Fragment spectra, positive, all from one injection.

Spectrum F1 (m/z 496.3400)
strong at m/z 184.073 [C5H15NO4P+].
medium at m/z 86.098	104.107 [C5H14NO+]	125.001	185.079	496.343 [C24H51NO7P+ (precursor)].
weak at m/z 313.273.
Interpretation: [M+H]+ of LPC 16:0, C24H50NO7P (rule-based lipid annotation). Retention time: 386 s.

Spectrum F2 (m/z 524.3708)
strong at m/z 184.074 [C5H15NO4P+].
medium at m/z 104.107 [C5H14NO+]	125.002	258.110 [C8H21NO6P+]	341.304 [C21H41O3+]	506.358 [C26H53NO6P+ loss of H2O]	524.370 [C26H55NO7P+ (precursor)].
weak at m/z 86.098	185.076	507.363.
Interpretation: Level 3: LPC 18:0 | C26H54NO7P | [M+H]+. Retention time: 423 s.

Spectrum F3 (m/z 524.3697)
strong at m/z 184.073 [C5H15NO4P+].
medium at m/z 104.108	125.000 [C2H6O4P+]	185.075	258.111 [C8H21NO6P+]	341.305 [C21H41O3+]	506.359 [C26H53NO6P+ loss of H2O]	524.372 [C26H55NO7P+ (precursor)].
weak at m/z 86.097 [C5H12N+]	105.113.
Interpretation: Level 3: LPC 18:0 | C26H54NO7P | [M+H]+. Retention time: 424 s.

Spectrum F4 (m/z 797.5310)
strong at m/z 195.002 [C3H9NaO6P+].
medium at m/z 184.074 [C9H12O4+•]	603.536	605.551	797.529 [C42H79NaO10P+ (precursor)].
weak at m/z 196.001	226.952	320.858	524.822	604.534	625.520	626.527	795.510.
Interpretation: C42H79NaO10P+; most likely C42H79O10P as [M+Na]+. No structure assigned. (p = 0.94). Retention time: 507 s.

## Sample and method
MS platform: impact
Preparation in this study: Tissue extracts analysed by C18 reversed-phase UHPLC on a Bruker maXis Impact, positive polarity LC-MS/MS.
Run type: standard
Method: C18 RP-UHPLC positive maXis Impact
Material: standard mix
